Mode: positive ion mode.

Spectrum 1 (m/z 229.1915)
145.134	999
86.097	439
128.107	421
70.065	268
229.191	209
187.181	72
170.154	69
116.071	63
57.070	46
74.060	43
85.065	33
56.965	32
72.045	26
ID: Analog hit: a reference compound | CCC(=O)NCCCCCNC(C)=O | [M+H]+ | delta +28.0313 | +C2H4. 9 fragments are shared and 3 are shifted. So [M+H]+ of C12H24N2O2. The formula is firmer than the structure. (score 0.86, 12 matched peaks). Observed at 2.9 min.
Peak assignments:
  m/z 229.191 precursor
  m/z 187.181 C10H23N2O+ (loss of C2H2O)
  m/z 170.154 C10H20NO+ (loss of C2H5NO)
  m/z 145.134 C7H17N2O+ (loss of C5H8O)
  m/z 128.107 C7H14NO+ (loss of C5H11NO)
  m/z 116.071 C5H10NO2+ (loss of C7H15N)
  m/z 86.097 C5H12N+ (loss of C7H13NO2)
  m/z 85.065 C5H9O+ (loss of C7H16N2O)
  m/z 74.060 C3H8NO+ (loss of C9H17NO)
  m/z 72.045 C3H6NO+ (loss of C9H19NO)
  m/z 70.065 C4H8N+ (loss of C8H17NO2)

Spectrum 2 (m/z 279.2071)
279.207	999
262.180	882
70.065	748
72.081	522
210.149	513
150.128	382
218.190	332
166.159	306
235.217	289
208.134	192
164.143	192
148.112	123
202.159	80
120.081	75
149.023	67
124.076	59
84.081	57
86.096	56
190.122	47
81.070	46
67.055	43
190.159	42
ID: C16H27N2O2+; most likely C16H26N2O2 as [M+H]+. No structure assigned. Observed at 2.9 min.
Peak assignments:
  m/z 279.207 precursor
  m/z 262.180 C16H24NO2+ (loss of NH3)
  m/z 235.217 C15H27N2+ (loss of CO2)
  m/z 218.190 C15H24N+ (loss of CH3NO2)
  m/z 210.149 C12H20NO2+ (loss of C4H7N)
  m/z 208.134 C12H18NO2+ (loss of C4H9N)
  m/z 202.159 C14H20N+ (loss of C2H7NO2)
  m/z 190.159 C13H20N+ (loss of C3H7NO2)
  m/z 190.122 C12H16NO+ (loss of C4H11NO)
  m/z 166.159 C11H20N+ (loss of C5H7NO2)
  m/z 164.143 C11H18N+ (loss of C5H9NO2)
  m/z 150.128 C10H16N+ (loss of C6H11NO2)
  m/z 148.112 C10H14N+ (loss of C6H13NO2)
  m/z 124.076 C7H10NO+ (loss of C9H17NO)
  m/z 120.081 C8H10N+ (loss of C8H17NO2)
  m/z 86.096 C5H12N+ (loss of C11H15NO2)
  m/z 84.081 C5H10N+ (loss of C11H17NO2)
  m/z 81.070 C6H9+ (loss of C10H18N2O2)
  m/z 72.081 C4H10N+
  m/z 70.065 C4H8N+
  m/z 67.055 C5H7+

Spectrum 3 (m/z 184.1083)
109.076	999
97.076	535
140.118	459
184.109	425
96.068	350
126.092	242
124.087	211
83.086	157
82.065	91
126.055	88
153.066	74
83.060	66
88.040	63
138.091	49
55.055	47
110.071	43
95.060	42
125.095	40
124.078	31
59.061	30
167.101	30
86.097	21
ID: Level 3: related to the [M+H]+ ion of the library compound, CCNC(Cc1cncn1C)C(=O)O, with -CH2 (-14.0157 Da). (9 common, 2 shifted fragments) So [M+H]+ of C8H13N3O2. Probably one CH2 fewer (demethylated form or lower homolog); the site is not known. The formula is firmer than the structure. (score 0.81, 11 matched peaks). Observed at 3.0 min.
Peak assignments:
  m/z 184.109 precursor
  m/z 153.066 C7H9N2O2+ (loss of CH5N)
  m/z 140.118 C7H14N3+ (loss of CO2)
  m/z 124.087 C6H10N3+ (loss of C2H4O2)
  m/z 110.071 C5H8N3+ (loss of C3H6O2)
  m/z 109.076 C6H9N2+ (loss of C2H5NO2)
  m/z 97.076 C5H9N2+ (loss of C3H5NO2)
  m/z 95.060 C5H7N2+ (loss of C3H7NO2)
  m/z 88.040 C3H6NO2+ (loss of C5H8N2)
  m/z 83.060 C4H7N2+ (loss of C4H7NO2)

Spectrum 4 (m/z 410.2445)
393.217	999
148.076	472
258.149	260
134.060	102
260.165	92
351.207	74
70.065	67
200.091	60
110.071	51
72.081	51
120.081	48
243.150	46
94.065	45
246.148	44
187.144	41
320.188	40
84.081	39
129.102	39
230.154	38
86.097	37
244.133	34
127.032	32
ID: Formula only (level 4): C24H31N3O3, [M+H]+. Observed at 3.0 min.
Peak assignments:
  m/z 393.217 C24H29N2O3+ (loss of NH3)
  m/z 351.207 C22H27N2O2+ (loss of C2H5NO)
  m/z 260.165 C16H22NO2+ (loss of C8H10N2O)
  m/z 258.149 C16H20NO2+ (loss of C8H12N2O)
  m/z 246.148 C15H20NO2+ (loss of C9H12N2O)
  m/z 243.150 C15H19N2O+ (loss of C9H13NO2)
  m/z 187.144 C9H19N2O2+
  m/z 148.076 C9H10NO+
  m/z 134.060 C8H8NO+
  m/z 120.081 C8H10N+
  m/z 110.071 C5H8N3+
  m/z 94.065 C6H8N+
  m/z 72.081 C4H10N+
  m/z 70.065 C4H8N+

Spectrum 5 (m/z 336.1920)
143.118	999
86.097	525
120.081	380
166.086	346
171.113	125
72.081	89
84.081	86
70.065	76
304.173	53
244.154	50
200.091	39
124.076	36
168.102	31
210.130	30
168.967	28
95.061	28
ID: C17H26N3O4+; most likely C17H25N3O4 as [M+H]+. No structure assigned. Observed at 3.1 min.
Peak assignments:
  m/z 244.154 C12H22NO4+ (loss of C5H4N2)
  m/z 171.113 C8H15N2O2+ (loss of C9H11NO2)
  m/z 166.086 C9H12NO2+ (loss of C8H14N2O2)
  m/z 143.118 C7H15N2O+ (loss of C10H11NO3)
  m/z 120.081 C8H10N+
  m/z 86.097 C5H12N+
  m/z 84.081 C5H10N+
  m/z 72.081 C4H10N+
  m/z 70.065 C4H8N+
Chance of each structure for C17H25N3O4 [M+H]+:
  Gly-Leu-Phe, CC(C)CC(NC(=O)CN)C(=O)NC(Cc1ccccc1)C(=O)O, p=0.20
  Leu-Gly-Phe, CC(C)CC(N)C(=O)NCC(=O)NC(Cc1ccccc1)C(=O)O, p=0.05
  Val-Ala-Phe, CC(NC(=O)C(N)C(C)C)C(=O)NC(Cc1ccccc1)C(=O)O, p=0.04
  not listed, p=0.71

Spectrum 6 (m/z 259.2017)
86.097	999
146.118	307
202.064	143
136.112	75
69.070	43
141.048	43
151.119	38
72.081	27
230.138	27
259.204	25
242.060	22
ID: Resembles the [M+H]+ spectrum of H-Leu-Ile-OH (CCC(C)C(NC(=O)C(N)CC(C)C)C(=O)O, m/z 245.1860); the precursor differs by +CH2. (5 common, 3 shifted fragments) Formula C13H26N2O3, [M+H]+. Treat the relationship as a lead only. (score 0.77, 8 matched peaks). Observed at 3.1 min.
Peak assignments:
  m/z 259.204 precursor
  m/z 146.118 C7H16NO2+ (loss of C6H11NO)
  m/z 86.097 C5H12N+ (loss of C8H15NO3)
  m/z 72.081 C4H10N+ (loss of C9H17NO3)
  m/z 69.070 C5H9+ (loss of C8H18N2O3)

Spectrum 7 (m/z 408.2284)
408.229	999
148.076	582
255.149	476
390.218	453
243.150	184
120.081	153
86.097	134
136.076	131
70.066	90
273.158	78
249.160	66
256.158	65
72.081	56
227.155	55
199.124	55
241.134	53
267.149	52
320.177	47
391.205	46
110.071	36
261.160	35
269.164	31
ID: C24H30N3O3+; most likely C24H29N3O3 as [M+H]+. No structure assigned. Observed at 3.1 min.
Peak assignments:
  m/z 408.229 precursor
  m/z 390.218 C24H28N3O2+ (loss of H2O)
  m/z 269.164 C17H21N2O+ (loss of C7H9NO2)
  m/z 267.149 C17H19N2O+ (loss of C7H11NO2)
  m/z 261.160 C15H21N2O2+ (loss of C9H9NO)
  m/z 256.158 C16H20N2O+•
  m/z 255.149 C16H19N2O+ (loss of C8H11NO2)
  m/z 249.160 C14H21N2O2+ (loss of C10H9NO)
  m/z 243.150 C15H19N2O+ (loss of C9H11NO2)
  m/z 241.134 C15H17N2O+ (loss of C9H13NO2)
  m/z 227.155 C15H19N2+ (loss of C9H11NO3)
  m/z 199.124 C13H15N2+
  m/z 148.076 C9H10NO+
  m/z 136.076 C8H10NO+
  m/z 120.081 C8H10N+
  m/z 110.071 C5H8N3+
  m/z 86.097 C5H12N+
  m/z 72.081 C4H10N+
  m/z 70.066 C4H8N+

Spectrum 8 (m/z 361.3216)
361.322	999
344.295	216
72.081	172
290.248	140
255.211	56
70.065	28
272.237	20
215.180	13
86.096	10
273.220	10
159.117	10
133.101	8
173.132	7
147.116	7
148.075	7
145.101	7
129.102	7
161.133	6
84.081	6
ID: Ion formula C23H41N2O+; adduct and structure open. Observed at 3.2 min.
Peak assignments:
  m/z 361.322 precursor
  m/z 344.295 C23H38NO+ (loss of NH3)
  m/z 290.248 C19H32NO+ (loss of C4H9N)
  m/z 273.220 C19H29O+ (loss of C4H12N2)
  m/z 272.237 C19H30N+ (loss of C4H11NO)
  m/z 215.180 C16H23+ (loss of C7H18N2O)
  m/z 159.117 C12H15+
  m/z 86.096 C5H12N+
  m/z 72.081 C4H10N+
  m/z 70.065 C4H8N+

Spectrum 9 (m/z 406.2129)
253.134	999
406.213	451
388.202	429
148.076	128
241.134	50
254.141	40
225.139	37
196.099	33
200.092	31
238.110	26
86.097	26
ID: Ion formula probably C24H28N3O3+. Observed at 3.2 min.
Peak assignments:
  m/z 406.213 precursor
  m/z 388.202 C24H26N3O2+ (loss of H2O)
  m/z 253.134 C16H17N2O+ (loss of C8H11NO2)
  m/z 241.134 C15H17N2O+ (loss of C9H11NO2)
  m/z 148.076 C9H10NO+

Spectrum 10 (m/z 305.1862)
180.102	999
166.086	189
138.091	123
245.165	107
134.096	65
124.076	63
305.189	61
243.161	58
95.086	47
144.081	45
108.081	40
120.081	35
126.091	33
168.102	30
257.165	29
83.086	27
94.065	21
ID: Ion formula C17H25N2O3+; adduct and structure open. Observed at 3.3 min.
Peak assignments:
  m/z 305.189 precursor
  m/z 245.165 C15H21N2O+ (loss of C2H4O2)
  m/z 180.102 C10H14NO2+ (loss of C7H11NO)
  m/z 166.086 C9H12NO2+ (loss of C8H13NO)
  m/z 144.081 C10H10N+ (loss of C7H15NO3)
  m/z 138.091 C8H12NO+ (loss of C9H13NO2)
  m/z 134.096 C9H12N+ (loss of C8H13NO3)
  m/z 124.076 C7H10NO+ (loss of C10H15NO2)
  m/z 108.081 C7H10N+ (loss of C10H15NO3)
  m/z 95.086 C7H11+

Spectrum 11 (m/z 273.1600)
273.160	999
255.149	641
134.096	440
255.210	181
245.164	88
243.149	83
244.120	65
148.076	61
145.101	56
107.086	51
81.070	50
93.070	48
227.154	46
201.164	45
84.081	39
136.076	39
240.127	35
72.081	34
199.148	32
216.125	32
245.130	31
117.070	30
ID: Ion formula C16H21N2O2+; adduct and structure open. Observed at 3.3 min.
Peak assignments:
  m/z 273.160 precursor
  m/z 255.149 C16H19N2O+ (loss of H2O)
  m/z 245.164 C15H21N2O+ (loss of CO)
  m/z 244.120 C14H16N2O2+•
  m/z 243.149 C15H19N2O+ (loss of CH2O)
  m/z 227.154 C15H19N2+ (loss of CH2O2)
  m/z 201.164 C15H21+ (loss of CN2O2)
  m/z 199.148 C15H19+ (loss of CH2N2O2)
  m/z 148.076 C9H10NO+ (loss of C7H11NO)
  m/z 145.101 C11H13+ (loss of C5H8N2O2)
  m/z 136.076 C8H10NO+ (loss of C8H11NO)
  m/z 134.096 C9H12N+ (loss of C7H9NO2)
  m/z 117.070 C9H9+ (loss of C7H12N2O2)
  m/z 107.086 C8H11+ (loss of C8H10N2O2)
  m/z 93.070 C7H9+ (loss of C9H12N2O2)
  m/z 84.081 C5H10N+ (loss of C11H11NO2)
  m/z 81.070 C6H9+ (loss of C10H12N2O2)
  m/z 72.081 C4H10N+

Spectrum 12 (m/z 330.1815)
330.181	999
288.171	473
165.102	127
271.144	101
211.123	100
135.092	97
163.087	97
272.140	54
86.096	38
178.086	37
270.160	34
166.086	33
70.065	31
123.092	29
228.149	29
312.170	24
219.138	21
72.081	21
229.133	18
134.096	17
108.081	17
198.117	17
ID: Ion formula probably C18H24N3O3+. Observed at 3.3 min.
Peak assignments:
  m/z 330.181 precursor
  m/z 312.170 C18H22N3O2+ (loss of H2O)
  m/z 288.171 C16H22N3O2+ (loss of C2H2O)
  m/z 272.140 C15H18N3O2+ (loss of C3H6O)
  m/z 271.144 C16H19N2O2+ (loss of C2H5NO)
  m/z 270.160 C16H20N3O+ (loss of C2H4O2)
  m/z 228.149 C14H18N3+ (loss of C4H6O3)
  m/z 219.138 C14H19O2+ (loss of C4H5N3O)
  m/z 211.123 C14H15N2+ (loss of C4H9NO3)
  m/z 178.086 C10H12NO2+ (loss of C8H12N2O)
  m/z 166.086 C9H12NO2+ (loss of C9H12N2O)
  m/z 165.102 C9H13N2O+ (loss of C9H11NO2)
  m/z 163.087 C9H11N2O+ (loss of C9H13NO2)
  m/z 135.092 C8H11N2+ (loss of C10H13NO3)
  m/z 123.092 C7H11N2+
  m/z 86.096 C5H12N+
  m/z 72.081 C4H10N+
  m/z 70.065 C4H8N+

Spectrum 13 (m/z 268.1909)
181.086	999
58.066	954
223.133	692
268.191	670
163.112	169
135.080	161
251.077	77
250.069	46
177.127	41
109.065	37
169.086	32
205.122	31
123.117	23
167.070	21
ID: Ion formula C15H26NO3+; adduct and structure open. Observed at 3.3 min.
Peak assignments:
  m/z 268.191 precursor
  m/z 223.133 C13H19O3+ (loss of C2H7N)
  m/z 181.086 C10H13O3+ (loss of C5H13N)
  m/z 177.127 C12H17O+ (loss of C3H9NO2)
  m/z 163.112 C11H15O+ (loss of C4H11NO2)
  m/z 135.080 C9H11O+ (loss of C6H15NO2)
  m/z 58.066 C3H8N+

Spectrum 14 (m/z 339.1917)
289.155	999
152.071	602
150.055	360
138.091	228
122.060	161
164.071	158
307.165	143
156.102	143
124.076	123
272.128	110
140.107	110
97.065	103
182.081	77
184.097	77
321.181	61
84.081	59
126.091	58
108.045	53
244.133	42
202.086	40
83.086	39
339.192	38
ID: Level 4: C17H26N2O5 | [M+H]+. Observed at 3.3 min.
Peak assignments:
  m/z 339.192 precursor
  m/z 321.181 C17H25N2O4+ (loss of H2O)
  m/z 307.165 C16H23N2O4+ (loss of CH4O)
  m/z 289.155 C16H21N2O3+ (loss of CH6O2)
  m/z 272.128 C16H18NO3+ (loss of CH9NO2)
  m/z 244.133 C15H18NO2+ (loss of C2H9NO3)
  m/z 184.097 C9H14NO3+ (loss of C8H13NO2)
  m/z 182.081 C9H12NO3+ (loss of C8H15NO2)
  m/z 164.071 C9H10NO2+ (loss of C8H17NO3)
  m/z 156.102 C8H14NO2+ (loss of C9H13NO3)
  m/z 152.071 C8H10NO2+ (loss of C9H17NO3)
  m/z 150.055 C8H8NO2+ (loss of C9H19NO3)
  m/z 140.107 C8H14NO+ (loss of C9H13NO4)
  m/z 138.091 C8H12NO+
  m/z 126.091 C7H12NO+
  m/z 124.076 C7H10NO+
  m/z 122.060 C7H8NO+
  m/z 108.045 C6H6NO+
  m/z 97.065 C6H9O+
  m/z 84.081 C5H10N+

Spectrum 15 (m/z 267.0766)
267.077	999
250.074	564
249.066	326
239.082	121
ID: C15H11N2O3+; most likely C15H10N2O3 as [M+H]+. No structure assigned. Observed at 3.4 min.
Peak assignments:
  m/z 267.077 precursor
  m/z 250.074 C15H10N2O2+•
  m/z 249.066 C15H9N2O2+ (loss of H2O)
  m/z 239.082 C14H11N2O2+ (loss of CO)
Chance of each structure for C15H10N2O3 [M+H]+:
  COc1ccc2c3cc[n+]([O-])c4ccc(=O)n(c2c1)c34, p=0.04
  2,12-dihydroxybenzimidazolo[2,1-a]isoquinolin-3-one, O=c1cc2ccn3c4ccccc4n(O)c3c-2cc1O, p=0.04
  [O-][n+]1c2c(O)cccc2cc2c1c1ccccc1n2O (in silico), p=0.03
  not listed, p=0.89

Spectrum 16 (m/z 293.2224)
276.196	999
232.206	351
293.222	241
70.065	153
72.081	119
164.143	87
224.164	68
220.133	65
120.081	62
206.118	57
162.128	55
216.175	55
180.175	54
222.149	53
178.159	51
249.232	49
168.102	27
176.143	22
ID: C17H29N2O2+; most likely C17H28N2O2 as [M+H]+. No structure assigned. Observed at 3.4 min.
Peak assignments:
  m/z 293.222 precursor
  m/z 276.196 C17H26NO2+ (loss of NH3)
  m/z 249.232 C16H29N2+ (loss of CO2)
  m/z 232.206 C16H26N+ (loss of CH3NO2)
  m/z 224.164 C13H22NO2+ (loss of C4H7N)
  m/z 222.149 C13H20NO2+ (loss of C4H9N)
  m/z 220.133 C13H18NO2+ (loss of C4H11N)
  m/z 216.175 C15H22N+ (loss of C2H7NO2)
  m/z 206.118 C12H16NO2+ (loss of C5H13N)
  m/z 180.175 C12H22N+ (loss of C5H7NO2)
  m/z 178.159 C12H20N+ (loss of C5H9NO2)
  m/z 164.143 C11H18N+ (loss of C6H11NO2)
  m/z 162.128 C11H16N+ (loss of C6H13NO2)
  m/z 120.081 C8H10N+ (loss of C9H19NO2)
  m/z 72.081 C4H10N+
  m/z 70.065 C4H8N+

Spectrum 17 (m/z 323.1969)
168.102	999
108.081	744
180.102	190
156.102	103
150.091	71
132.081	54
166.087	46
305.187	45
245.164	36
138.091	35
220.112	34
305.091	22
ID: Ion formula probably C17H27N2O4+. Observed at 3.4 min.
Peak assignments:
  m/z 180.102 C10H14NO2+ (loss of C7H13NO2)
  m/z 168.102 C9H14NO2+ (loss of C8H13NO2)
  m/z 166.087 C9H12NO2+ (loss of C8H15NO2)
  m/z 156.102 C8H14NO2+ (loss of C9H13NO2)
  m/z 150.091 C9H12NO+ (loss of C8H15NO3)
  m/z 132.081 C9H10N+ (loss of C8H17NO4)
  m/z 108.081 C7H10N+

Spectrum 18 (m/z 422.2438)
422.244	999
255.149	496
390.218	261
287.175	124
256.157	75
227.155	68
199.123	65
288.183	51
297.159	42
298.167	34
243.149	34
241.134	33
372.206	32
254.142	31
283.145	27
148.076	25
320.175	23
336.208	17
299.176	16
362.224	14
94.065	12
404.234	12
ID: Ion formula C25H32N3O3+; adduct and structure open. Observed at 3.4 min.
Peak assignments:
  m/z 422.244 precursor
  m/z 390.218 C24H28N3O2+ (loss of CH4O)
  m/z 372.206 C24H26N3O+ (loss of CH6O2)
  m/z 320.175 C20H22N3O+ (loss of C5H10O2)
  m/z 288.183 C17H24N2O2+•
  m/z 287.175 C17H23N2O2+ (loss of C8H9NO)
  m/z 283.145 C17H19N2O2+ (loss of C8H13NO)
  m/z 256.157 C16H20N2O+•
  m/z 255.149 C16H19N2O+ (loss of C9H13NO2)
  m/z 243.149 C15H19N2O+ (loss of C10H13NO2)
  m/z 241.134 C15H17N2O+ (loss of C10H15NO2)
  m/z 227.155 C15H19N2+ (loss of C10H13NO3)
  m/z 199.123 C13H15N2+
  m/z 148.076 C9H10NO+

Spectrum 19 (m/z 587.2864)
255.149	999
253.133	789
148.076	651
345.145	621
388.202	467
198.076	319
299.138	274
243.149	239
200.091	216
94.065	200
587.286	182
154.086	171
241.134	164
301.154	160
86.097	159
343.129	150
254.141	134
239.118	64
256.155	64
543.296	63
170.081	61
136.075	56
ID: C33H39N4O6+; most likely C33H38N4O6 as [M+H]+. No structure assigned. Observed at 3.4 min.
Peak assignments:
  m/z 587.286 precursor
  m/z 543.296 C32H39N4O4+ (loss of CO2)
  m/z 388.202 C24H26N3O2+ (loss of C9H13NO4)
  m/z 345.145 C18H21N2O5+
  m/z 343.129 C18H19N2O5+
  m/z 301.154 C17H21N2O3+
  m/z 299.138 C17H19N2O3+
  m/z 255.149 C16H19N2O+
  m/z 254.141 C16H18N2O+•
  m/z 253.133 C16H17N2O+
  m/z 243.149 C15H19N2O+
  m/z 241.134 C15H17N2O+
  m/z 239.118 C15H15N2O+
  m/z 200.091 C9H14NO4+
  m/z 198.076 C9H12NO4+
  m/z 170.081 C8H12NO3+
  m/z 154.086 C8H12NO2+
  m/z 148.076 C9H10NO+
  m/z 136.075 C8H10NO+
  m/z 94.065 C6H8N+
  m/z 86.097 C5H12N+

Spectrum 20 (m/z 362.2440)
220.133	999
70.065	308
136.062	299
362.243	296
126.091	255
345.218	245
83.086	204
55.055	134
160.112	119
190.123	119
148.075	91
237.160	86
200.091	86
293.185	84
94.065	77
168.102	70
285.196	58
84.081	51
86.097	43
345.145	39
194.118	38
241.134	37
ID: Ion formula probably C20H32N3O3+. Observed at 3.4 min.
Peak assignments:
  m/z 362.243 precursor
  m/z 345.218 C20H29N2O3+ (loss of NH3)
  m/z 293.185 C16H25N2O3+ (loss of C4H7N)
  m/z 285.196 C18H25N2O+ (loss of C2H7NO2)
  m/z 237.160 C13H21N2O2+ (loss of C7H11NO)
  m/z 220.133 C13H18NO2+ (loss of C7H14N2O)
  m/z 190.123 C12H16NO+ (loss of C8H16N2O2)
  m/z 168.102 C9H14NO2+ (loss of C11H18N2O)
  m/z 160.112 C11H14N+
  m/z 148.075 C9H10NO+
  m/z 126.091 C7H12NO+
  m/z 94.065 C6H8N+
  m/z 86.097 C5H12N+
  m/z 84.081 C5H10N+
  m/z 83.086 C6H11+
  m/z 70.065 C4H8N+
  m/z 55.055 C4H7+

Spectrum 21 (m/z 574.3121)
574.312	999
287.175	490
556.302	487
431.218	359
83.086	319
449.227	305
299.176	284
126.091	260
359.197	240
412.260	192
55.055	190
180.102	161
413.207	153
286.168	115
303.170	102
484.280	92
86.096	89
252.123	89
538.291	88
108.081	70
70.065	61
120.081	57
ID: Ion formula probably C30H44N3O8+. Observed at 3.5 min.
Peak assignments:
  m/z 574.312 precursor
  m/z 556.302 C30H42N3O7+ (loss of H2O)
  m/z 538.291 C30H40N3O6+ (loss of 2 H2O)
  m/z 484.280 C27H38N3O5+ (loss of C3H6O3)
  m/z 449.227 C23H33N2O7+ (loss of C7H11NO)
  m/z 431.218 C23H31N2O6+ (loss of C7H13NO2)
  m/z 413.207 C23H29N2O5+ (loss of C7H15NO3)
  m/z 412.260 C24H34N3O3+ (loss of C6H10O5)
  m/z 359.197 C20H27N2O4+
  m/z 303.170 C17H23N2O3+
  m/z 299.176 C18H23N2O2+
  m/z 287.175 C17H23N2O2+
  m/z 286.168 C17H22N2O2+•
  m/z 252.123 C13H18NO4+
  m/z 180.102 C10H14NO2+
  m/z 126.091 C7H12NO+
  m/z 120.081 C8H10N+
  m/z 108.081 C7H10N+
  m/z 86.096 C5H12N+
  m/z 83.086 C6H11+
  m/z 70.065 C4H8N+
  m/z 55.055 C4H7+

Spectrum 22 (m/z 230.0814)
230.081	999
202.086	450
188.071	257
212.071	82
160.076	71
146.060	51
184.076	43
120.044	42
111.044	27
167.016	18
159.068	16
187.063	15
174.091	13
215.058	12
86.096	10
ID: Ion formula C13H12NO3+; adduct and structure open. Observed at 3.5 min.
Peak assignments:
  m/z 230.081 precursor
  m/z 212.071 C13H10NO2+ (loss of H2O)
  m/z 202.086 C12H12NO2+ (loss of CO)
  m/z 188.071 C11H10NO2+ (loss of C2H2O)
  m/z 184.076 C12H10NO+ (loss of CH2O2)
  m/z 160.076 C10H10NO+ (loss of C3H2O2)
  m/z 146.060 C9H8NO+ (loss of C4H4O2)
  m/z 120.044 C7H6NO+ (loss of C6H6O2)
  m/z 111.044 C6H7O2+ (loss of C7H5NO)

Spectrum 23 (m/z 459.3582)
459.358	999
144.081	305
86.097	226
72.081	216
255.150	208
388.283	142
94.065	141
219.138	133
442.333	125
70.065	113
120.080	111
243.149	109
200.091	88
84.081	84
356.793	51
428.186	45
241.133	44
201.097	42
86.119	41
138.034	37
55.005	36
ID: Ion formula probably C28H47N2O3+. Observed at 3.5 min.
Peak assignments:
  m/z 459.358 precursor
  m/z 442.333 C28H44NO3+ (loss of NH3)
  m/z 243.149 C15H19N2O+
  m/z 241.133 C15H17N2O+
  m/z 219.138 C14H19O2+
  m/z 144.081 C10H10N+
  m/z 120.080 C8H10N+
  m/z 94.065 C6H8N+
  m/z 86.097 C5H12N+
  m/z 84.081 C5H10N+
  m/z 72.081 C4H10N+
  m/z 70.065 C4H8N+

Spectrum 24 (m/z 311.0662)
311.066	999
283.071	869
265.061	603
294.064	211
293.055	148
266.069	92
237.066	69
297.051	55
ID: C16H11N2O5+; most likely C16H10N2O5 as [M+H]+. No structure assigned. Observed at 3.6 min.
Peak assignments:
  m/z 311.066 precursor
  m/z 297.051 C15H9N2O5+ (loss of CH2)
  m/z 294.064 C16H10N2O4+•
  m/z 293.055 C16H9N2O4+ (loss of H2O)
  m/z 283.071 C15H11N2O4+ (loss of CO)
  m/z 266.069 C15H10N2O3+•
  m/z 265.061 C15H9N2O3+ (loss of CH2O2)
  m/z 237.066 C14H9N2O2+ (loss of C2H2O3)

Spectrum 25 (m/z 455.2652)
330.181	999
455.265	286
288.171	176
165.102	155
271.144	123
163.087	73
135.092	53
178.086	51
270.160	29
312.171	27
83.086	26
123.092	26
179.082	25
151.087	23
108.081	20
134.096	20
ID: Ion formula C25H35N4O4+; adduct and structure open. Observed at 3.7 min.
Peak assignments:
  m/z 455.265 precursor
  m/z 330.181 C18H24N3O3+ (loss of C7H11NO)
  m/z 288.171 C16H22N3O2+ (loss of C9H13NO2)
  m/z 271.144 C16H19N2O2+ (loss of C9H16N2O2)
  m/z 178.086 C10H12NO2+
  m/z 165.102 C9H13N2O+
  m/z 163.087 C9H11N2O+
  m/z 135.092 C8H11N2+

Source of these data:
Source given for the study: environmental samples
Acquired on: Q Exactive
This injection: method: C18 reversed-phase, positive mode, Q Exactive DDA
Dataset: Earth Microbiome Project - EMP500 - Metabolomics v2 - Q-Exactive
